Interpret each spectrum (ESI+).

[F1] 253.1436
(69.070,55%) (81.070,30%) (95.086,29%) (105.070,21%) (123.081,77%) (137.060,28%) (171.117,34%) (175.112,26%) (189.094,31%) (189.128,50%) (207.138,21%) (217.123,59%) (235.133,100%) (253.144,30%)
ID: Ion formula C14H21O4+; adduct and structure open. Retention 2.5 min.
Peak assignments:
- 69.070 = C5H9+
- 81.070 = C6H9+
- 95.086 = C7H11+
- 105.070 = C8H9+
- 123.081 = C8H11O+
- 137.060 = C8H9O2+
- 171.117 = C13H15+ loss of CH6O4
- 175.112 = C12H15O+ loss of C2H6O3
- 189.128 = C13H17O+ loss of CH2O2 + H2O
- 207.138 = C13H19O2+ loss of CH2O2
- 217.123 = C14H17O2+ loss of 2 H2O
- 235.133 = C14H19O3+ loss of H2O
- 253.144 = C14H21O4+ (precursor)

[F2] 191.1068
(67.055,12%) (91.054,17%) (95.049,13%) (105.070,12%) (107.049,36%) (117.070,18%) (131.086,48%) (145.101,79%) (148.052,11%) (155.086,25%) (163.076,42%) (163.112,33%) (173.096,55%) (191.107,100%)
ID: Ion formula C12H15O2+; adduct and structure open. Retention 2.5 min.
Peak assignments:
- 67.055 = C5H7+
- 91.054 = C7H7+
- 95.049 = C6H7O+ loss of C6H8O
- 105.070 = C8H9+ loss of C4H6O2
- 107.049 = C7H7O+ loss of C5H8O
- 117.070 = C9H9+ loss of C3H6O2
- 131.086 = C10H11+ loss of C2H4O2
- 145.101 = C11H13+ loss of CH2O2
- 148.052 = C9H8O2+•
- 155.086 = C12H11+ loss of 2 H2O
- 163.076 = C10H11O2+ loss of C2H4
- 163.112 = C11H15O+ loss of CO
- 173.096 = C12H13O+ loss of H2O
- 191.107 = C12H15O2+ (precursor)

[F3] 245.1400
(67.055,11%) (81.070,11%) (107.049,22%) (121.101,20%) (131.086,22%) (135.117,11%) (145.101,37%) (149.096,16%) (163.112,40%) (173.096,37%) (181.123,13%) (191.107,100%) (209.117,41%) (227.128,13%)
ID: C12H21O5+; most likely C12H20O5 as [M+H]+. No structure assigned. Retention 2.5 min.
Peak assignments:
- 67.055 = C5H7+
- 81.070 = C6H9+
- 107.049 = C7H7O+
- 121.101 = C9H13+
- 131.086 = C10H11+
- 135.117 = C10H15+
- 145.101 = C11H13+
- 149.096 = C10H13O+ loss of C2H8O4
- 163.112 = C11H15O+ loss of CH6O4
- 173.096 = C12H13O+ loss of H8O4
- 181.123 = C11H17O2+ loss of CH2O2 + H2O
- 191.107 = C12H15O2+ loss of 3 H2O
- 209.117 = C12H17O3+ loss of 2 H2O
- 227.128 = C12H19O4+ loss of H2O

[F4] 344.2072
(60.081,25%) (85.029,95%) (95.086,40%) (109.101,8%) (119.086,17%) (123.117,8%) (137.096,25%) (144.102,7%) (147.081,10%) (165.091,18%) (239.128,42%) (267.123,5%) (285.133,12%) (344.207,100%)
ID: Level 3: CAR 10:2;O2 | C17H29NO6 | [M+H]+. The places of the oxygens and of any double bond are not determined. Retention 2.6 min.
Peak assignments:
- 60.081 = C3H10N+
- 85.029 = C4H5O2+
- 95.086 = C7H11+
- 109.101 = C8H13+
- 119.086 = C9H11+
- 123.117 = C9H15+
- 137.096 = C9H13O+
- 144.102 = C7H14NO2+
- 147.081 = C10H11O+
- 165.091 = C10H13O2+
- 239.128 = C13H19O4+
- 267.123 = C14H19O5+ loss of C3H11NO
- 285.133 = C14H21O6+ loss of C3H9N
- 344.207 = C17H30NO6+ (precursor)

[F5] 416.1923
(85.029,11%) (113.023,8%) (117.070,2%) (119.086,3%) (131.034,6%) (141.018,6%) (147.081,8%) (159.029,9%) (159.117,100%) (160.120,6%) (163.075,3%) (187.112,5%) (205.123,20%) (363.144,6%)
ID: C19H30NO9+; most likely C19H26O9 as [M+NH4]+. No structure assigned. Retention 2.6 min.
Peak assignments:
- 85.029 = C4H5O2+
- 113.023 = C5H5O3+
- 131.034 = C5H7O4+
- 141.018 = C6H5O4+
- 147.081 = C10H11O+
- 159.029 = C6H7O5+
- 159.117 = C12H15+
- 187.112 = C13H15O+
- 205.123 = C13H17O2+
- 363.144 = C19H23O7+ loss of 2 H2O + NH3

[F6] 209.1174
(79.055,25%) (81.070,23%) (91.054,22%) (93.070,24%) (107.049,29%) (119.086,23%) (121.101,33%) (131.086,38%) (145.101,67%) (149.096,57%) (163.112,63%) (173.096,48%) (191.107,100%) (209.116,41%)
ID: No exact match. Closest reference: 12,15-dihydroxy-7-methyl-8-oxabicyclo[11.3.0]hexadeca-2,10-dien-9-one, CC1CCCC=CC2CC(O)CC2C(O)C=CC(=O)O1 ([M+H-H2O]+ 263.1642), shifted by -54.0470 (-C4H6). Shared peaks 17, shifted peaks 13. Ion formula C12H17O3+. The link is tentative. Possibly an in-source product of F3. Retention 2.6 min.
Peak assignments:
- 79.055 = C6H7+
- 81.070 = C6H9+
- 91.054 = C7H7+
- 93.070 = C7H9+
- 107.049 = C7H7O+
- 119.086 = C9H11+ loss of C3H6O3
- 121.101 = C9H13+ loss of C3H4O3
- 131.086 = C10H11+ loss of C2H6O3
- 145.101 = C11H13+ loss of CH2O2 + H2O
- 149.096 = C10H13O+ loss of C2H4O2
- 163.112 = C11H15O+ loss of CH2O2
- 173.096 = C12H13O+ loss of 2 H2O
- 191.107 = C12H15O2+ loss of H2O
- 209.116 = C12H17O3+ (precursor)

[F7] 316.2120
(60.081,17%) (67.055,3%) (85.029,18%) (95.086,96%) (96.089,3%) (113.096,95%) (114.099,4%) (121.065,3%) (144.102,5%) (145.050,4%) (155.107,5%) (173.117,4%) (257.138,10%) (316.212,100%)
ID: C16H30NO5+; most likely C16H29NO5 as [M+H]+. No structure assigned. Retention 2.6 min.
Peak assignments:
- 60.081 = C3H10N+
- 85.029 = C4H5O2+
- 95.086 = C7H11+
- 113.096 = C7H13O+
- 144.102 = C7H14NO2+
- 145.050 = C6H9O4+
- 155.107 = C9H15O2+
- 257.138 = C13H21O5+ loss of C3H9N
- 316.212 = C16H30NO5+ (precursor)

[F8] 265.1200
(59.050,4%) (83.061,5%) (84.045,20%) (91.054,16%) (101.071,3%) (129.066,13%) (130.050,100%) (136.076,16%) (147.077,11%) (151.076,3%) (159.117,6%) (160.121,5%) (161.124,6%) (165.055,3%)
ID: [M+H]+ of Phenylacetylglutamine (C13H16N2O4); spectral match. NC(=O)CCC(NC(=O)Cc1ccccc1)C(=O)O. Retention 2.6 min.
Peak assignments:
- 83.061 = C4H7N2+
- 84.045 = C4H6NO+
- 91.054 = C7H7+ benzyl/tropylium
- 101.071 = C4H9N2O+
- 129.066 = C5H9N2O2+
- 130.050 = C5H8NO3+
- 136.076 = C8H10NO+
- 147.077 = C5H11N2O3+

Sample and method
Source: Homo sapiens
Mass spectrometer: Q Exactive
Sample metadata: method: C18 positive ESI, Q Exactive; extract: methanol; clinical group: healthy; material: urine
Study: Amerindians UrbanizationGradient
Repository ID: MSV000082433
